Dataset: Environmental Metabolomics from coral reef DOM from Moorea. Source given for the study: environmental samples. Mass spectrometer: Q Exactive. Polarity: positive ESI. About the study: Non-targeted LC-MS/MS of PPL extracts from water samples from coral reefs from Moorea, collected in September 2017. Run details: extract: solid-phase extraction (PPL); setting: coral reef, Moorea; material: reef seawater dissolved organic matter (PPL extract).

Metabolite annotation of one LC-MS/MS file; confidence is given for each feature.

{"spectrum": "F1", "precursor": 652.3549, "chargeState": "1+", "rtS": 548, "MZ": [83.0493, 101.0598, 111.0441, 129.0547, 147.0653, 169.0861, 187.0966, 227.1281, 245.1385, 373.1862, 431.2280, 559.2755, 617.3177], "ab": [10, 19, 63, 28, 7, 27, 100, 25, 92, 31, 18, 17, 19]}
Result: Ion C30H54NO14+, likely [M+NH4]+ of C30H50O14; structure open. Class: Carboxylic acids and derivatives. Confidence 0.92.
Assigned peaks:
  83.0493: C5H7O+
  101.0598: C5H9O2+
  111.0441: C6H7O2+
  129.0547: C6H9O3+
  147.0653: C6H11O4+
  169.0861: C9H13O3+
  187.0966: C9H15O4+
  227.1281: C12H19O4+
  245.1385: C12H21O5+
  373.1862: C18H29O8+
  431.2280: C21H35O9+
  559.2755: C27H43O12+ loss of C3H11NO2
  617.3177: C30H49O13+ loss of H2O + NH3

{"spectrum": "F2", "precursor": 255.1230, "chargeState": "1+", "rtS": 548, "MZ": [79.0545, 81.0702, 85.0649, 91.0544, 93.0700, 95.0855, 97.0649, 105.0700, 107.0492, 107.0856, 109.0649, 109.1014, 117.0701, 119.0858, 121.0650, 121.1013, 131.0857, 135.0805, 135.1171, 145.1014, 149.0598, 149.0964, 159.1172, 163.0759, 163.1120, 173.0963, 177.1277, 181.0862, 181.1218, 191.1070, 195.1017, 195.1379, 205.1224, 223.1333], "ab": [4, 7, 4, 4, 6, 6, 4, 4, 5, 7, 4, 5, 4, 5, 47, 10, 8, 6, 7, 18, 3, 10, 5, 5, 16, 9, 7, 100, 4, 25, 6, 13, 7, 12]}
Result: Composition C13H19O5+; not identified further. Confidence 1.00.
Assigned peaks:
  79.0545: C6H7+
  81.0702: C6H9+
  91.0544: C7H7+
  93.0700: C7H9+
  95.0855: C7H11+
  107.0492: C7H7O+
  107.0856: C8H11+
  109.0649: C7H9O+
  109.1014: C8H13+
  119.0858: C9H11+
  121.0650: C8H9O+
  121.1013: C9H13+
  131.0857: C10H11+
  135.0805: C9H11O+
  135.1171: C10H15+
  145.1014: C11H13+
  149.0964: C10H13O+
  159.1172: C12H15+ loss of CH4O5
  163.0759: C10H11O2+ loss of C3H8O3
  163.1120: C11H15O+ loss of C2H4O4
  173.0963: C12H13O+ loss of CH6O4
  177.1277: C12H17O+ loss of CH2O4
  181.0862: C10H13O3+ loss of C3H6O2
  191.1070: C12H15O2+ loss of CH2O2 + H2O
  195.1017: C11H15O3+ loss of C2H4O2

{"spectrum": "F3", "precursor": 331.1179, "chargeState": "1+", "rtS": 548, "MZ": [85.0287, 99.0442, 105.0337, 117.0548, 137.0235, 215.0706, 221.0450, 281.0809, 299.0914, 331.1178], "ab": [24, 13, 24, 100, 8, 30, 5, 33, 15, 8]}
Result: Ion C18H19O6+, likely [M+H]+ of C18H18O6; structure open. Class: Benzene and substituted derivatives. Confidence 0.99.
Assigned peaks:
  85.0287: C4H5O2+
  99.0442: C5H7O2+
  105.0337: C7H5O+
  117.0548: C5H9O3+
  137.0235: C7H5O3+
  215.0706: C13H11O3+
  221.0450: C11H9O5+
  281.0809: C17H13O4+ loss of CH6O2
  299.0914: C17H15O5+ loss of CH4O
  331.1178: C18H19O6+ (precursor)

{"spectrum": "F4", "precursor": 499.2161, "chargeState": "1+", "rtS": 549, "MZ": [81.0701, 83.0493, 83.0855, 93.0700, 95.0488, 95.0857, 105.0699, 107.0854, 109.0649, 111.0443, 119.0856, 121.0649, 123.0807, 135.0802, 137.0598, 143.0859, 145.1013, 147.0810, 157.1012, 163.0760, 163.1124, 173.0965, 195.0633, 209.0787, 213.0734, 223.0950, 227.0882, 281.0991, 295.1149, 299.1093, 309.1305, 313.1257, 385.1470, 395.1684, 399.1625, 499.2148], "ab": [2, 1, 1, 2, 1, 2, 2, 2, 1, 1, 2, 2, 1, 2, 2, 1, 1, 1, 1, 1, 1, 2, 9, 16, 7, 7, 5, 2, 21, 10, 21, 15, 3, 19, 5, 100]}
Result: Ion C22H36NaO11+, likely [M+Na]+ of C22H36O11; structure open. Confidence 0.97.
Assigned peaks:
  81.0701: C6H9+
  83.0493: C5H7O+
  83.0855: C6H11+
  93.0700: C7H9+
  95.0488: C6H7O+
  95.0857: C7H11+
  105.0699: C8H9+
  107.0854: C8H11+
  109.0649: C7H9O+
  111.0443: C6H7O2+
  119.0856: C9H11+
  121.0649: C8H9O+
  123.0807: C8H11O+
  135.0802: C9H11O+
  137.0598: C8H9O2+
  143.0859: C11H11+
  145.1013: C11H13+
  147.0810: C10H11O+
  157.1012: C12H13+
  163.0760: C10H11O2+
  163.1124: C11H15O+
  173.0965: C12H13O+
  195.0633: C8H12NaO4+
  209.0787: C9H14NaO4+
  213.0734: C8H14NaO5+
  223.0950: C10H16NaO4+
  227.0882: C9H16NaO5+
  281.0991: C12H18NaO6+
  295.1149: C13H20NaO6+
  309.1305: C14H22NaO6+
  313.1257: C13H22NaO7+
  385.1470: C16H26NaO9+
  395.1684: C18H28NaO8+
  399.1625: C17H28NaO9+
  499.2148: C22H36NaO11+ (precursor)

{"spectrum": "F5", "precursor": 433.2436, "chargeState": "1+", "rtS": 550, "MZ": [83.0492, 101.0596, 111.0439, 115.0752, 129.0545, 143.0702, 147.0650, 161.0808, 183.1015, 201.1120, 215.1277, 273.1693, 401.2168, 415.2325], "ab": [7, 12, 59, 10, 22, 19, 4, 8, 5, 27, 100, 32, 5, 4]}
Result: Ion C21H37O9+, likely [M+H]+ of C21H36O9; structure open. Confidence 0.73.
Assigned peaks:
  83.0492: C5H7O+
  101.0596: C5H9O2+
  111.0439: C6H7O2+
  115.0752: C6H11O2+
  129.0545: C6H9O3+
  143.0702: C7H11O3+
  147.0650: C6H11O4+
  161.0808: C7H13O4+
  183.1015: C10H15O3+
  201.1120: C10H17O4+
  215.1277: C11H19O4+
  273.1693: C14H25O5+
  401.2168: C20H33O8+ loss of CH4O
